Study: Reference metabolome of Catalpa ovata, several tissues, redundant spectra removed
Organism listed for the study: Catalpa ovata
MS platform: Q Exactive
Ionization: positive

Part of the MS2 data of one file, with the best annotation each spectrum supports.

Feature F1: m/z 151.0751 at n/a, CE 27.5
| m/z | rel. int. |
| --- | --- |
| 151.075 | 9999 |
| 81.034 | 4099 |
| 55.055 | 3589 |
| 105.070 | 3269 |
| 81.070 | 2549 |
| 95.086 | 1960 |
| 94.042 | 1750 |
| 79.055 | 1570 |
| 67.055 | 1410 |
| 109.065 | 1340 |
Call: Ion formula C9H11O2+; adduct and structure open.
Peaks:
  m/z 151.075 precursor
  m/z 109.065 C7H9O+ (loss of C2H2O)
  m/z 105.070 C8H9+ (loss of CH2O2)
  m/z 95.086 C7H11+ (loss of C2O2)
  m/z 94.042 C6H6O+•
  m/z 81.070 C6H9+ (loss of C3H2O2)
  m/z 81.034 C5H5O+ (loss of C4H6O)
  m/z 79.055 C6H7+ (loss of C3H4O2)
  m/z 67.055 C5H7+ (loss of C4H4O2)
  m/z 55.055 C4H7+ (loss of C5H4O2)

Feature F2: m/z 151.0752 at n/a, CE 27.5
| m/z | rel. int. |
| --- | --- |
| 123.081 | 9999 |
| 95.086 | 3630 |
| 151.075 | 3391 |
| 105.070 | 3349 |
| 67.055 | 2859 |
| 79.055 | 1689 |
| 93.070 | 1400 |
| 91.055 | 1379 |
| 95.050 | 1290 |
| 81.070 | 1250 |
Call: Ion formula C9H11O2+; adduct and structure open.
Possible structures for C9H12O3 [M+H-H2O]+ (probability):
  12% 4-(cyclopenten-1-yl)-4-oxobutanoic acid, O=C(O)CCC(=O)C1=CCCC1
  8% 3-(4-oxocyclohex-2-en-1-yl)propanoic acid, O=C(O)CCC1C=CC(=O)CC1
  80% something else
Peaks:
  m/z 151.075 precursor
  m/z 123.081 C8H11O+ (loss of CO)
  m/z 105.070 C8H9+ (loss of CH2O2)
  m/z 95.086 C7H11+ (loss of C2O2)
  m/z 95.050 C6H7O+ (loss of C3H4O)
  m/z 93.070 C7H9+ (loss of C2H2O2)
  m/z 91.055 C7H7+ (loss of C2H4O2)
  m/z 81.070 C6H9+ (loss of C3H2O2)
  m/z 79.055 C6H7+ (loss of C3H4O2)
  m/z 67.055 C5H7+ (loss of C4H4O2)

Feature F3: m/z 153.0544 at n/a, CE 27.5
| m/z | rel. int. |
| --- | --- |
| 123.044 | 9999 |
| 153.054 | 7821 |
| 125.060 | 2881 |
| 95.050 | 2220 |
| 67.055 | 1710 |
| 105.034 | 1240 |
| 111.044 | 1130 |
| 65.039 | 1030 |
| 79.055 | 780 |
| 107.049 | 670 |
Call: Ion formula C8H9O3+; adduct and structure open.
Peaks:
  m/z 125.060 C7H9O2+ (loss of CO)
  m/z 123.044 C7H7O2+ (loss of CH2O)
  m/z 111.044 C6H7O2+ (loss of C2H2O)
  m/z 107.049 C7H7O+ (loss of CH2O2)
  m/z 105.034 C7H5O+ (loss of CH4O2)
  m/z 95.050 C6H7O+ (loss of C2H2O2)
  m/z 79.055 C6H7+ (loss of C2H2O3)
  m/z 67.055 C5H7+ (loss of C3H2O3)
  m/z 65.039 C5H5+ (loss of C3H4O3)

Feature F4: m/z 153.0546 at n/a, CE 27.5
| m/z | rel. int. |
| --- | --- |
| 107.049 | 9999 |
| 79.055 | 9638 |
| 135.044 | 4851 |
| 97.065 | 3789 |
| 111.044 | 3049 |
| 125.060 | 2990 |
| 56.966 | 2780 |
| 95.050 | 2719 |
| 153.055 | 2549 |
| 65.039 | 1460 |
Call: C8H9O3+; most likely C8H8O3 as [M+H]+. No structure assigned.
Possible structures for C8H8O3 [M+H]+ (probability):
  6% 6,8a-dihydro-4aH-pyrano[3,2-b]pyran-2-one, O=C1C=CC2OCC=CC2O1
  6% CC1OC1C=C1C=CC(=O)O1 (in silico)
  3% 5-[(E)-4-hydroxybut-2-enylidene]furan-2-one, O=C1C=CC(=CC=CCO)O1
  85% something else
Peaks:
  m/z 153.055 precursor
  m/z 135.044 C8H7O2+ (loss of H2O)
  m/z 125.060 C7H9O2+ (loss of CO)
  m/z 111.044 C6H7O2+ (loss of C2H2O)
  m/z 107.049 C7H7O+ (loss of CH2O2)
  m/z 97.065 C6H9O+ (loss of C2O2)
  m/z 95.050 C6H7O+ (loss of C2H2O2)
  m/z 79.055 C6H7+ (loss of C2H2O3)
  m/z 65.039 C5H5+ (loss of C3H4O3)

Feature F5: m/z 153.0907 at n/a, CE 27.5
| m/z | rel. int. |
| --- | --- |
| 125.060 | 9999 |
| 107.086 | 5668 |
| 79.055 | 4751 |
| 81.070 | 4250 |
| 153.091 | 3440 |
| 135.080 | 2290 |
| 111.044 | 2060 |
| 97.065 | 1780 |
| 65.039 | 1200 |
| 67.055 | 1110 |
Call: Ion formula C9H13O2+; adduct and structure open.
Peaks:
  m/z 153.091 precursor
  m/z 135.080 C9H11O+ (loss of H2O)
  m/z 125.060 C7H9O2+ (loss of C2H4)
  m/z 111.044 C6H7O2+ (loss of C3H6)
  m/z 107.086 C8H11+ (loss of CH2O2)
  m/z 97.065 C6H9O+ (loss of C3H4O)
  m/z 81.070 C6H9+ (loss of C3H4O2)
  m/z 79.055 C6H7+ (loss of C3H6O2)
  m/z 67.055 C5H7+ (loss of C4H6O2)
  m/z 65.039 C5H5+ (loss of C4H8O2)

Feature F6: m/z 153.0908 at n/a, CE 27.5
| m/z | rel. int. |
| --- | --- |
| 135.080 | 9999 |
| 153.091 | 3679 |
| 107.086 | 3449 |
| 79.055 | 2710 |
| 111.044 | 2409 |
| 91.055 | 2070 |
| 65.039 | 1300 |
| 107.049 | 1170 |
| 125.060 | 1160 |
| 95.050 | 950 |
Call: C9H13O2+; most likely C9H12O2 as [M+H]+. No structure assigned.
Peaks:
  m/z 153.091 precursor
  m/z 135.080 C9H11O+ (loss of H2O)
  m/z 125.060 C7H9O2+ (loss of C2H4)
  m/z 111.044 C6H7O2+ (loss of C3H6)
  m/z 107.086 C8H11+ (loss of CH2O2)
  m/z 107.049 C7H7O+ (loss of C2H6O)
  m/z 95.050 C6H7O+ (loss of C3H6O)
  m/z 91.055 C7H7+ (loss of C2H6O2)
  m/z 79.055 C6H7+ (loss of C3H6O2)
  m/z 65.039 C5H5+ (loss of C4H8O2)

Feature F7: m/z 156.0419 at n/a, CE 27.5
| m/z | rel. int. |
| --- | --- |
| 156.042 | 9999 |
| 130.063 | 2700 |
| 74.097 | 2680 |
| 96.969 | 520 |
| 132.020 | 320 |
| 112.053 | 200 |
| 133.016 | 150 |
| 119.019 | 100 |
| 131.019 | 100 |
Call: Unknown.

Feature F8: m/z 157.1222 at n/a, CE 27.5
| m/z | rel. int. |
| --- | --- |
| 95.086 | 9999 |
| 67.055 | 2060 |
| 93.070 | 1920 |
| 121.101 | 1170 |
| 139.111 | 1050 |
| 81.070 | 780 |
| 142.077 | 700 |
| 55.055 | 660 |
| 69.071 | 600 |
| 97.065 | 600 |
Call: C9H17O2+; most likely C9H16O2 as [M+H]+. No structure assigned.
Peaks:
  m/z 139.111 C9H15O+ (loss of H2O)
  m/z 121.101 C9H13+ (loss of 2 H2O)
  m/z 97.065 C6H9O+ (loss of C3H8O)
  m/z 95.086 C7H11+ (loss of C2H6O2)
  m/z 93.070 C7H9+ (loss of C2H8O2)
  m/z 81.070 C6H9+ (loss of C3H8O2)
  m/z 69.071 C5H9+ (loss of C4H8O2)
  m/z 67.055 C5H7+ (loss of C4H10O2)
  m/z 55.055 C4H7+

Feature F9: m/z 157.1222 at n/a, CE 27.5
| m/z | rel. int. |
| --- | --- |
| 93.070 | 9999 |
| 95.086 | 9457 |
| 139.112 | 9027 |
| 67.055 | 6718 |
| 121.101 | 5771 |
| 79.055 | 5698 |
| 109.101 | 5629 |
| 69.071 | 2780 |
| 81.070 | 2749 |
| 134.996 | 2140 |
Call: C9H17O2+; most likely C9H16O2 as [M+H]+. No structure assigned.
Peaks:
  m/z 139.112 C9H15O+ (loss of H2O)
  m/z 121.101 C9H13+ (loss of 2 H2O)
  m/z 109.101 C8H13+ (loss of CH4O2)
  m/z 95.086 C7H11+ (loss of C2H6O2)
  m/z 93.070 C7H9+ (loss of C2H8O2)
  m/z 81.070 C6H9+ (loss of C3H8O2)
  m/z 79.055 C6H7+ (loss of C3H10O2)
  m/z 69.071 C5H9+ (loss of C4H8O2)
  m/z 67.055 C5H7+ (loss of C4H10O2)

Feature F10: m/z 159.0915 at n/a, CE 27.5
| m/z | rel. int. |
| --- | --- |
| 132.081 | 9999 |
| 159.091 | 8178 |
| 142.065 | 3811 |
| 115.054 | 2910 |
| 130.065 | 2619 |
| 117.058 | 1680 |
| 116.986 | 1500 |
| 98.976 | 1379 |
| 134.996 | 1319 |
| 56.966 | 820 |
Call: Ion formula C10H11N2+; adduct and structure open.
Peaks:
  m/z 159.091 precursor
  m/z 142.065 C10H8N+ (loss of NH3)
  m/z 132.081 C9H10N+ (loss of HCN)
  m/z 130.065 C9H8N+ (loss of CH3N)
  m/z 117.058 C8H7N+•
  m/z 115.054 C9H7+ (loss of CH4N2)

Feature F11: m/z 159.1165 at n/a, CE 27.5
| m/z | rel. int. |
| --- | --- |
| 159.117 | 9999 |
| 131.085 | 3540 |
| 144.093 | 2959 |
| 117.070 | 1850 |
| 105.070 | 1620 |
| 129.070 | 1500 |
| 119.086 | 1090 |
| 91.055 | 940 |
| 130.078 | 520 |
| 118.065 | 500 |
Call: Ion formula C12H15+; adduct and structure open.
Peaks:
  m/z 159.117 precursor
  m/z 144.093 C11H12+•
  m/z 131.085 C10H11+ (loss of C2H4)
  m/z 130.078 C10H10+•
  m/z 129.070 C10H9+ (loss of C2H6)
  m/z 119.086 C9H11+ (loss of C3H4)
  m/z 117.070 C9H9+ (loss of C3H6)
  m/z 105.070 C8H9+ (loss of C4H6)
  m/z 91.055 C7H7+ (loss of C5H8)

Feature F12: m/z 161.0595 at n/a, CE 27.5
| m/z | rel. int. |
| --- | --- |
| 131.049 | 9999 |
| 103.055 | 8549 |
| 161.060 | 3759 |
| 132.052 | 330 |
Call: Ion formula C10H9O2+; adduct and structure open.
Peaks:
  m/z 161.060 precursor
  m/z 131.049 C9H7O+ (loss of CH2O)
  m/z 103.055 C8H7+ (loss of C2H2O2)

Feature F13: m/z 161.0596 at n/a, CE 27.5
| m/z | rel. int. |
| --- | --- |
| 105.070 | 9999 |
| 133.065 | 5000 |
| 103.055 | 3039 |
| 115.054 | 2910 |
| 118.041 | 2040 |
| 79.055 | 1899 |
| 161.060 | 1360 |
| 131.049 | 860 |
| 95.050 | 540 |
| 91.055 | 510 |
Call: Ion formula C10H9O2+; adduct and structure open.
Possible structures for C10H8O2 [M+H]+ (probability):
  9% Viburtinal, Cc1cocc2c(C=O)ccc1-2
  4% 3-methyl-1-benzofuran-7-carbaldehyde, Cc1coc2c(C=O)cccc12
  87% something else
Peaks:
  m/z 161.060 precursor
  m/z 133.065 C9H9O+ (loss of CO)
  m/z 131.049 C9H7O+ (loss of CH2O)
  m/z 118.041 C8H6O+•
  m/z 115.054 C9H7+ (loss of CH2O2)
  m/z 105.070 C8H9+ (loss of C2O2)
  m/z 103.055 C8H7+ (loss of C2H2O2)
  m/z 95.050 C6H7O+ (loss of C4H2O)
  m/z 91.055 C7H7+ (loss of C3H2O2)
  m/z 79.055 C6H7+ (loss of C4H2O2)

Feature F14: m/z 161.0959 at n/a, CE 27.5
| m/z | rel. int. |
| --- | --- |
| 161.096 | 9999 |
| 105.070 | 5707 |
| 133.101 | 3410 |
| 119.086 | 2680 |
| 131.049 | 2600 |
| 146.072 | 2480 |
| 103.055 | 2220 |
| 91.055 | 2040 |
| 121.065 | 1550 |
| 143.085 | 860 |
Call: Ion formula C11H13O+; adduct and structure open.
Peaks:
  m/z 161.096 precursor
  m/z 146.072 C10H10O+•
  m/z 143.085 C11H11+ (loss of H2O)
  m/z 133.101 C10H13+ (loss of CO)
  m/z 131.049 C9H7O+ (loss of C2H6)
  m/z 121.065 C8H9O+ (loss of C3H4)
  m/z 119.086 C9H11+ (loss of C2H2O)
  m/z 105.070 C8H9+ (loss of C3H4O)
  m/z 103.055 C8H7+ (loss of C3H6O)
  m/z 91.055 C7H7+ (loss of C4H6O)

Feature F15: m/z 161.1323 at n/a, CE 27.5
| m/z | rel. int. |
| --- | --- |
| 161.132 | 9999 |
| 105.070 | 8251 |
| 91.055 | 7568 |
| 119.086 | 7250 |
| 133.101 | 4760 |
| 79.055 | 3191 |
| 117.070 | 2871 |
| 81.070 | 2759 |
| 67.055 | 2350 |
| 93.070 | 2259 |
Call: Ion formula C12H17+; adduct and structure open.
Peaks:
  m/z 161.132 precursor
  m/z 133.101 C10H13+ (loss of C2H4)
  m/z 119.086 C9H11+ (loss of C3H6)
  m/z 117.070 C9H9+ (loss of C3H8)
  m/z 105.070 C8H9+ (loss of C4H8)
  m/z 93.070 C7H9+ (loss of C5H8)
  m/z 91.055 C7H7+ (loss of C5H10)
  m/z 81.070 C6H9+ (loss of C6H8)
  m/z 79.055 C6H7+ (loss of C6H10)
  m/z 67.055 C5H7+ (loss of C7H10)

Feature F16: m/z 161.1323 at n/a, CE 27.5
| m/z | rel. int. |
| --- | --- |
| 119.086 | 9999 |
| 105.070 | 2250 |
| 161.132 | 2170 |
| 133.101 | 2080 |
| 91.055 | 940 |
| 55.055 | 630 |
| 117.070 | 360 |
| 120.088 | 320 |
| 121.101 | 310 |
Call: Ion formula C12H17+; adduct and structure open.
Peaks:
  m/z 161.132 precursor
  m/z 133.101 C10H13+ (loss of C2H4)
  m/z 119.086 C9H11+ (loss of C3H6)
  m/z 105.070 C8H9+ (loss of C4H8)
  m/z 91.055 C7H7+ (loss of C5H10)
  m/z 55.055 C4H7+

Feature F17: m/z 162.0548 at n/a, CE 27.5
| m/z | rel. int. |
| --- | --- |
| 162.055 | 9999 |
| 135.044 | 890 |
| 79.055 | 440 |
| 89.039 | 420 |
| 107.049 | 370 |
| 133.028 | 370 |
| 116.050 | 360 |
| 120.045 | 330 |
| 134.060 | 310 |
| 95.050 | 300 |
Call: C9H8NO2+; most likely C9H7NO2 as [M+H]+. No structure assigned.
Peaks:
  m/z 162.055 precursor
  m/z 135.044 C8H7O2+ (loss of HCN)
  m/z 134.060 C8H8NO+ (loss of CO)
  m/z 133.028 C8H5O2+ (loss of CH3N)
  m/z 120.045 C7H6NO+ (loss of C2H2O)
  m/z 116.050 C8H6N+ (loss of CH2O2)
  m/z 107.049 C7H7O+ (loss of C2HNO)
  m/z 95.050 C6H7O+ (loss of C3HNO)
  m/z 89.039 C7H5+ (loss of C2H3NO2)
  m/z 79.055 C6H7+ (loss of C3HNO2)

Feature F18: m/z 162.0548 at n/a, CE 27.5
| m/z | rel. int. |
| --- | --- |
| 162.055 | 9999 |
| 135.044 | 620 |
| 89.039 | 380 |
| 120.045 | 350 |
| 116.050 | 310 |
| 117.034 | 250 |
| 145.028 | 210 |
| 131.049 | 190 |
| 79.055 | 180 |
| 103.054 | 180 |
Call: C9H8NO2+; most likely C9H7NO2 as [M+H]+. No structure assigned.
Peaks:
  m/z 162.055 precursor
  m/z 145.028 C9H5O2+ (loss of NH3)
  m/z 135.044 C8H7O2+ (loss of HCN)
  m/z 120.045 C7H6NO+ (loss of C2H2O)
  m/z 117.034 C8H5O+ (loss of CH3NO)
  m/z 116.050 C8H6N+ (loss of CH2O2)
  m/z 103.054 C8H7+ (loss of CHNO2)
  m/z 89.039 C7H5+ (loss of C2H3NO2)
  m/z 79.055 C6H7+ (loss of C3HNO2)

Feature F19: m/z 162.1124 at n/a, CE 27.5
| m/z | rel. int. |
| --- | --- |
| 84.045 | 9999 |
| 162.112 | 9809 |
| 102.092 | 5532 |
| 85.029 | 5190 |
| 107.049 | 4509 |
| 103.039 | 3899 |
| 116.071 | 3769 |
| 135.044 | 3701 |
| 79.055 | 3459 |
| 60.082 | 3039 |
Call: Ion formula C7H16NO3+; adduct and structure open.
Peaks:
  m/z 162.112 precursor
  m/z 116.071 C5H10NO2+ (loss of C2H6O)
  m/z 103.039 C4H7O3+ (loss of C3H9N)
  m/z 102.092 C5H12NO+ (loss of C2H4O2)
  m/z 85.029 C4H5O2+ (loss of C3H11NO)
  m/z 84.045 C4H6NO+ (loss of C3H10O2)
  m/z 79.055 C6H7+ (loss of CH9NO3)
  m/z 60.082 C3H10N+

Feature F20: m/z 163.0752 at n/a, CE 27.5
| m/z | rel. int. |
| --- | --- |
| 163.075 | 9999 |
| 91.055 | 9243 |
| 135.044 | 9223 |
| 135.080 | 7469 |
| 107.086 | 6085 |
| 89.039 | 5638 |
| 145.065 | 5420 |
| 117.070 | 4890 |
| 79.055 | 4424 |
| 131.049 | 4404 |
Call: Ion formula C10H11O2+; adduct and structure open.
Peaks:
  m/z 163.075 precursor
  m/z 145.065 C10H9O+ (loss of H2O)
  m/z 135.080 C9H11O+ (loss of CO)
  m/z 135.044 C8H7O2+ (loss of C2H4)
  m/z 131.049 C9H7O+ (loss of CH4O)
  m/z 117.070 C9H9+ (loss of CH2O2)
  m/z 107.086 C8H11+ (loss of C2O2)
  m/z 91.055 C7H7+ (loss of C3H4O2)
  m/z 89.039 C7H5+ (loss of C3H6O2)
  m/z 79.055 C6H7+ (loss of C4H4O2)
